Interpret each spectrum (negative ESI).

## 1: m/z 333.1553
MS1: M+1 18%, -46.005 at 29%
333.1542 | 388 C15H25O8- precursor; 206.9835 | 241; 113.0610 | 677 C6H9O2-; 95.0504 | 276 C6H7O-; 87.0088 | 635 C3H3O3-; 59.0138 | 1000 C2H3O2-
Result: Composition C15H25O8-; not identified further. Confidence 0.95. Retention 17.6 min. Energy setting: 30.

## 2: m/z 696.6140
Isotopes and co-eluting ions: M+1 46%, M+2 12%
637.5940 | 172; 636.5937 | 1000 C40H78NO4- loss of C2H4O2; 618.5887 | 40; 602.6563 | 43; 588.5714 | 41 C39H74NO2-; 323.3311 | 63 C22H43O-; 96.1001 | 33; 95.1001 | 36
Result: Composition C42H82NO6-; not identified further. Confidence 1.00. Retention 17.6 min. Energy setting: 30.

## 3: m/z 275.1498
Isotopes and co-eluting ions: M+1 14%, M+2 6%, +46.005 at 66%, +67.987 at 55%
275.1512 | 524 C13H23O6- precursor; 101.1015 | 436; 99.0449 | 502 C5H7O2-; 96.0988 | 397; 87.0093 | 487 C3H3O3-; 59.0139 | 1000 C2H3O2-
Result: Composition C13H23O6-; not identified further. Confidence 0.98. Retention 17.6 min. Energy setting: 30.

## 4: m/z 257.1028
257.1051 | 1000 C12H17O6- precursor; 177.1371 | 488; 153.0924 | 767 C9H13O2-; 140.0489 | 574; 87.0089 | 694 C3H3O3-; 57.0345 | 711 C3H5O-
Result: Composition C12H17O6-; not identified further. Confidence 0.98. Retention 17.6 min. Energy setting: 30.

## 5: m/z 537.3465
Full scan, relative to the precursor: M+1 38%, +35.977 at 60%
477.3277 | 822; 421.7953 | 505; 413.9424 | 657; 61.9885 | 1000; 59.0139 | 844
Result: No annotation. Retention 17.6 min. Energy setting: 30.

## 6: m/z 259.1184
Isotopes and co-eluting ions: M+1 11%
259.1198 | 1000 C12H19O6- precursor; 224.1278 | 176; 181.8997 | 196; 99.0453 | 302 C5H7O2-; 87.0085 | 914 C3H3O3-; 74.8903 | 207; 59.0139 | 534 C2H3O2-; 57.0345 | 250 C3H5O-
Result: Composition C12H19O6-; not identified further. Confidence 0.99. Retention 17.6 min. Energy setting: 30.

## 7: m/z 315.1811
315.1832 | 289 C16H27O6- precursor; 129.0554 | 163 C6H9O3-; 87.0088 | 206 C3H3O3-; 59.0138 | 1000 C2H3O2-; 51.0222 | 143
Result: Composition C16H27O6-; not identified further. Confidence 0.92. Retention 17.6 min. Energy setting: 30.

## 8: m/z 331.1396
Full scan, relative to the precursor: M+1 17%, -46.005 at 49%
271.1187 | 238 C13H19O6- loss of C2H4O2; 118.9839 | 103; 87.0090 | 172 C3H3O3-; 59.0138 | 1000 C2H3O2-; 57.0343 | 99 C3H5O-
Result: Composition C15H23O8-; not identified further. Confidence 0.99. Retention 17.6 min. Energy setting: 30.

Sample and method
Sample origin: Caenorhabditis elegans
MS platform: Thermo Orbitrap ID-X Tribrid
Genotype: osm-8(dr170) mutant
Method: negative mode lipidomics, C18
Medium: NGM plates with OP50, 51 mM NaCl
Material: whole worms (day 1 adults)
Time: day 1 adult
Sample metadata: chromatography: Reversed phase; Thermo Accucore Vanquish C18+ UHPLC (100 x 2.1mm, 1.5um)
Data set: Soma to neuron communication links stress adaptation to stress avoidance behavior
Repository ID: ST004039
